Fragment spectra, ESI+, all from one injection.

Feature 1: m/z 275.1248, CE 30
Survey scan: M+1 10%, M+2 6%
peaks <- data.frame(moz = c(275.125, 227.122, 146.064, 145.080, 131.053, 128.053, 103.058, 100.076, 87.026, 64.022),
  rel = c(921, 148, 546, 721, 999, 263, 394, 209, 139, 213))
Ion C12H23N2OS2+, likely [M+H]+ of C12H22N2OS2; structure open. It comes off at 1.2 min.
Peak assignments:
- 64.022 CH6NS+
- 87.026 C4H7S+ (C8H16N2OS lost)
- 100.076 C5H10NO+ (C7H13NS2 lost)
- 103.058 C5H11S+ (C7H12N2OS lost)
- 128.053 C6H10NS+ (C6H13NOS lost)
- 131.053 C6H11OS+ (C6H12N2S lost)
- 145.080 C6H13N2S+ (C6H10OS lost)
- 146.064 C6H12NOS+ (C6H11NS lost)
- 227.122 C11H19N2OS+ (CH4S lost)
- 275.125 precursor

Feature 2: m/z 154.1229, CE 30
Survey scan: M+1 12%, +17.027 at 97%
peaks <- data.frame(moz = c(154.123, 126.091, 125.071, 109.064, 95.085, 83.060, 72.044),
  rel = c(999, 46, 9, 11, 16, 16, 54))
The ion is C9H16NO+. It comes off at 1.2 min.
Peak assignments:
- 72.044 C3H6NO+ (C6H10 lost)
- 95.085 C7H11+ (C2H5NO lost)
- 109.064 C7H9O+ (C2H7N lost)
- 126.091 C7H12NO+ (C2H4 lost)
- 154.123 precursor

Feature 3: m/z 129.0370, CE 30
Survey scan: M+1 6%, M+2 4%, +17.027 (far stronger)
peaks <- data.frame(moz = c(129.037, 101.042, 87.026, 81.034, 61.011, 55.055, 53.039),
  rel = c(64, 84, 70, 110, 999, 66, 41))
The ion is C6H9OS+. It comes off at 1.2 min.
Peak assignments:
- 53.039 C4H5+ (C2H4OS lost)
- 55.055 C4H7+ (C2H2OS lost)
- 61.011 C2H5S+ (C4H4O lost)
- 81.034 C5H5O+ (CH4S lost)
- 87.026 C4H7S+ (C2H2O lost)
- 101.042 C5H9S+ (CO lost)
- 129.037 precursor

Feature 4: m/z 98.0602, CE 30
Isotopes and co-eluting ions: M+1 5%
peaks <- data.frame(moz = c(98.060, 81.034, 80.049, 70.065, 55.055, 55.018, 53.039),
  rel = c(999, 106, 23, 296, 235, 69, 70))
The ion is C5H8NO+. May be an in-source fragment. It comes off at 1.2 min.
Peak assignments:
- 53.039 C4H5+ (CH3NO lost)
- 55.018 C3H3O+ (C2H5N lost)
- 55.055 C4H7+ (HNCO lost)
- 70.065 C4H8N+ (CO lost)
- 80.049 C5H6N+ (H2O lost)
- 81.034 C5H5O+ (NH3 lost)
- 98.060 precursor

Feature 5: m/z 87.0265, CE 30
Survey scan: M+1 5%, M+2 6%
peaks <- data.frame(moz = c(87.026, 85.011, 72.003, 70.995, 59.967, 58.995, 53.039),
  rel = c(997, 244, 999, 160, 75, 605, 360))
The ion is C4H7S+. May be an in-source fragment. It comes off at 1.2 min.
Peak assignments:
- 53.039 C4H5+ (H2S lost)
- 58.995 C2H3S+ (C2H4 lost)
- 70.995 C3H3S+ (CH4 lost)
- 87.026 precursor

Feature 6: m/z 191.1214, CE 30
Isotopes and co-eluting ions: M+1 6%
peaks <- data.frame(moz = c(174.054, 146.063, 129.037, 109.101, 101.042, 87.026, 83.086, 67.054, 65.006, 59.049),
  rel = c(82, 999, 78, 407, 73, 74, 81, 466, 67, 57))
The ion is C8H19N2OS+. This ion alone may not settle the call. It comes off at 1.2 min.
Peak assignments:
- 59.049 C3H7O+ (C5H12N2S lost)
- 65.006 CH5OS+ (C7H14N2 lost)
- 67.054 C5H7+ (C3H12N2OS lost)
- 83.086 C6H11+ (C2H8N2OS lost)
- 87.026 C4H7S+ (C4H12N2O lost)
- 101.042 C5H9S+ (C3H10N2O lost)
- 109.101 C8H13+ (H6N2OS lost)
- 146.063 C6H12NOS+ (C2H7N lost)

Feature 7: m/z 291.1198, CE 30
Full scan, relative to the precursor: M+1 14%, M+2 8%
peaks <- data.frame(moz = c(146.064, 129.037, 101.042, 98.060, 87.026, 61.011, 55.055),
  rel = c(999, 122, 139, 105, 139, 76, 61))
The ion is C12H23N2O2S2+. It comes off at 1.2 min.
Peak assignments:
- 55.055 C4H7+
- 61.011 C2H5S+
- 87.026 C4H7S+
- 98.060 C5H8NO+ (C7H15NOS2 lost)
- 101.042 C5H9S+ (C7H14N2O2S lost)
- 129.037 C6H9OS+ (C6H14N2OS lost)
- 146.064 C6H12NOS+ (C6H11NOS lost)

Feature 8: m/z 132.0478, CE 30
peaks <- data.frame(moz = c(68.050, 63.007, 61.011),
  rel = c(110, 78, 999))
Ion C5H10NOS+, likely [M+H]+ of C5H9NOS; structure open. It comes off at 1.2 min.
Peak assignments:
- 61.011 C2H5S+ (C3H5NO lost)
- 68.050 C4H6N+ (CH4OS lost)
Ranked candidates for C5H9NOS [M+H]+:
- 3-cyanopropyl-methyl-oxidosulfanium, C[S+]([O-])CCCC#N: 0.10
- N-(methylsulfanylmethyl)prop-2-enamide, C=CC(=O)NCSC: 0.03
- none of these: 0.87

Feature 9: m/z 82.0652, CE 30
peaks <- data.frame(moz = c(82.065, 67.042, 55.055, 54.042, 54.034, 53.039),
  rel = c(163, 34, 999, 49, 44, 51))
The ion is C5H8N+. Class: Organonitrogen compounds. May be an in-source fragment. It comes off at 1.2 min.
Peak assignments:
- 53.039 C4H5+ (CH3N lost)
- 54.034 C3H4N+ (C2H4 lost)
- 55.055 C4H7+ (HCN lost)
- 82.065 precursor

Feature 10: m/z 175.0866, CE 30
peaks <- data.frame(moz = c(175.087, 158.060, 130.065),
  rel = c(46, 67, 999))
Ion C10H11N2O+, likely [M+H]+ of C10H10N2O; structure open. Class: Indoles and derivatives. It comes off at 1.2 min.
Peak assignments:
- 130.065 C9H8N+ (CH3NO lost)
- 158.060 C10H8NO+ (NH3 lost)
- 175.087 precursor
Ranked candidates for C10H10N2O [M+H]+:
- indole-3-acetamide, NC(=O)Cc1c[nH]c2ccccc12: 0.30
- none of these: 0.70

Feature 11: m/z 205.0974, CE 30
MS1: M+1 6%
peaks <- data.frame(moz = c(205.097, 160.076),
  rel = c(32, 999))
Ion C11H13N2O2+, likely [M+H]+ of C11H12N2O2; structure open. It comes off at 1.3 min.
Peak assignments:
- 160.076 C10H10NO+ (CH3NO lost)
- 205.097 precursor

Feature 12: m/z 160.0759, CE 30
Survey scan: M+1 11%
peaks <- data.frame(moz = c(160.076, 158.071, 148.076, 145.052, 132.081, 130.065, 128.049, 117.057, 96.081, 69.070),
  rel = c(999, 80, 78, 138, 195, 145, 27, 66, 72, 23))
The ion is C10H10NO+. Class: Indoles and derivatives. It comes off at 1.3 min.
Peak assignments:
- 117.057 C8H7N+•
- 128.049 C9H6N+ (CH4O lost)
- 130.065 C9H8N+ (CH2O lost)
- 132.081 C9H10N+ (CO lost)
- 145.052 C9H7NO+•

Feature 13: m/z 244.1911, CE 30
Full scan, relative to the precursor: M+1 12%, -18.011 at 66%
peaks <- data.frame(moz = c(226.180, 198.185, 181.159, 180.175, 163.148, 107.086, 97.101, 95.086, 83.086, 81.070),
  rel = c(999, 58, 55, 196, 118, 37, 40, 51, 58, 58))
Ion C13H26NO3+, likely [M+H]+ of C13H25NO3; structure open. Class: Fatty Acyls. It comes off at 1.3 min.
Peak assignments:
- 81.070 C6H9+ (C7H17NO3 lost)
- 83.086 C6H11+ (C7H15NO3 lost)
- 95.086 C7H11+ (C6H15NO3 lost)
- 97.101 C7H13+ (C6H13NO3 lost)
- 163.148 C12H19+ (CH7NO3 lost)
- 180.175 C12H22N+ (CH2O2 + H2O lost)
- 181.159 C12H21O+ (CH5NO2 lost)
- 198.185 C12H24NO+ (CH2O2 lost)
- 226.180 C13H24NO2+ (H2O lost)
Ranked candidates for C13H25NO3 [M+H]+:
- 13-amino-13-oxotridecanoic acid, NC(=O)CCCCCCCCCCCC(=O)O (in silico): 0.21
- none of these: 0.79

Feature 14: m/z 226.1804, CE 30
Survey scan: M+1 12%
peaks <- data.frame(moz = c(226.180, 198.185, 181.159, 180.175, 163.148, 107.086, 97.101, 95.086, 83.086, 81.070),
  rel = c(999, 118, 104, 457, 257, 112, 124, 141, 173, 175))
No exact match. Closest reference: FA 13:1;O2 ([M+H-H2O]+ 227.1642), shifted by -0.9840 (+HN -O). Ion formula C13H24NO2+. Reads as O replaced by NH (such as acid to amide). The scaffold is a hypothesis. May be an in-source fragment of scan 13. It comes off at 1.3 min.
Peak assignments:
- 81.070 C6H9+ (C7H15NO2 lost)
- 83.086 C6H11+ (C7H13NO2 lost)
- 95.086 C7H11+ (C6H13NO2 lost)
- 97.101 C7H13+ (C6H11NO2 lost)
- 107.086 C8H11+ (C5H13NO2 lost)
- 163.148 C12H19+ (CH5NO2 lost)
- 180.175 C12H22N+ (CH2O2 lost)
- 181.159 C12H21O+ (CH3NO lost)
- 226.180 precursor

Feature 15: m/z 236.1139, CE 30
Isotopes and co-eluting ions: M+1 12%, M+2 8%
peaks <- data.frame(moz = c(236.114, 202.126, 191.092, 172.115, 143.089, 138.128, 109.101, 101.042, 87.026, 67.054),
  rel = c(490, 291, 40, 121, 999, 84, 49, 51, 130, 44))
Ion C10H22NOS2+, likely [M+H]+ of C10H21NOS2; structure open. It comes off at 1.3 min.
Peak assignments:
- 67.054 C5H7+ (C5H15NOS2 lost)
- 87.026 C4H7S+ (C6H15NOS lost)
- 101.042 C5H9S+ (C5H13NOS lost)
- 109.101 C8H13+ (C2H9NOS2 lost)
- 138.128 C9H16N+ (CH6OS2 lost)
- 143.089 C8H15S+ (C2H7NOS lost)
- 172.115 C9H18NS+ (CH4OS lost)
- 202.126 C10H20NOS+ (H2S lost)
- 236.114 precursor
Ranked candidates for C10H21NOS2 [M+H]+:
- 9-[(methylthio)nonyl]thiohydroximic acid, CSCCCCCCCCC(S)=NO: 0.07
- C[S+]([O-])CCCCCCCCNC=S (in silico): 0.04
- none of these: 0.89

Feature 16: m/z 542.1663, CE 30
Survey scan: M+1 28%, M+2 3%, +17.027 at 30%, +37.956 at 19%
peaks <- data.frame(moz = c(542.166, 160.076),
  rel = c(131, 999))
Ion C27H28NO11+; neutral C27H27NO11, RDBE 15; structure open. It comes off at 1.3 min.
Peak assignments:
- 160.076 C10H10NO+
- 542.166 precursor

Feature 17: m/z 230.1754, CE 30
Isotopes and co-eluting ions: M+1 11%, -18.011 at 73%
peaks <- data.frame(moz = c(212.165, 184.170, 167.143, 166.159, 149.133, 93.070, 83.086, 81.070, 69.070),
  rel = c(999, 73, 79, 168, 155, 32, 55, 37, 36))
Ion C12H24NO3+, likely [M+H]+ of C12H23NO3; structure open. Class: Fatty Acyls. It comes off at 1.3 min.
Peak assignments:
- 83.086 C6H11+ (C6H13NO3 lost)
- 149.133 C11H17+ (CH7NO3 lost)
- 166.159 C11H20N+ (CH2O2 + H2O lost)
- 167.143 C11H19O+ (CH5NO2 lost)
- 184.170 C11H22NO+ (CH2O2 lost)
- 212.165 C12H22NO2+ (H2O lost)
Ranked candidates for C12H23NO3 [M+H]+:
- 12-amino-12-oxododecanoic acid, NC(=O)CCCCCCCCCCC(=O)O (in silico): 0.21
- none of these: 0.79

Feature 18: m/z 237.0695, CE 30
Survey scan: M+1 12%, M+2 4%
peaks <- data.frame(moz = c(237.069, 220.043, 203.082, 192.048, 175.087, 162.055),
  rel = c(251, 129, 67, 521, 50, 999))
Ion C11H13N2O2S+, likely [M+H]+ of C11H12N2O2S; structure open. It comes off at 1.3 min.
Peak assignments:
- 162.055 C9H8NO2+ (C2H5NS lost)
- 175.087 C10H11N2O+ (CH2OS lost)
- 192.048 C10H10NOS+ (CH3NO lost)
- 203.082 C11H11N2O2+ (H2S lost)
- 220.043 C11H10NO2S+ (NH3 lost)
- 237.069 precursor

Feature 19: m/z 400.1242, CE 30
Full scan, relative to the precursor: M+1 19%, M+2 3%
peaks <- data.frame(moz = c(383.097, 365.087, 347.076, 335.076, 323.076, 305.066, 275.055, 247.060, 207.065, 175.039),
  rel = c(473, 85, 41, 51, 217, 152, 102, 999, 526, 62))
Ion C17H22NO10+, likely [M+NH4]+ of C17H18O10; structure open. It comes off at 1.3 min.
Peak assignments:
- 175.039 C10H7O3+
- 207.065 C11H11O4+ (C6H11NO6 lost)
- 247.060 C13H11O5+ (C4H11NO5 lost)
- 275.055 C14H11O6+ (C3H11NO4 lost)
- 305.066 C15H13O7+ (C2H9NO3 lost)
- 323.076 C15H15O8+ (C2H7NO2 lost)
- 335.076 C16H15O8+ (CH7NO2 lost)
- 347.076 C17H15O8+ (2 H2O + NH3 lost)
- 365.087 C17H17O9+ (H2O + NH3 lost)
- 383.097 C17H19O10+ (NH3 lost)

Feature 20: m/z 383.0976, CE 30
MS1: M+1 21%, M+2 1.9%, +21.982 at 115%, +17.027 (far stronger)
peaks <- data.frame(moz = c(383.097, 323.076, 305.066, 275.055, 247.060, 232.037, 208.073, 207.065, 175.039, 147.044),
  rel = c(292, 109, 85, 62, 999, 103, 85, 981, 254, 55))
The ion is C17H19O10+. Possibly an in-source product of scan 19. It comes off at 1.3 min.
Peak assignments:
- 147.044 C9H7O2+
- 175.039 C10H7O3+
- 207.065 C11H11O4+ (C6H8O6 lost)
- 232.037 C12H8O5+•
- 247.060 C13H11O5+ (C4H8O5 lost)
- 275.055 C14H11O6+ (C3H8O4 lost)
- 305.066 C15H13O7+ (C2H6O3 lost)
- 323.076 C15H15O8+ (C2H4O2 lost)
- 383.097 precursor

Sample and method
Species: Arabidopsis thaliana
MS platform: Thermo Q Exactive HF hybrid Orbitrap
Method: HILIC amide, positive mode
Material: plant tissue
Study: Arabidopsis Nit1 knockout metabolomics
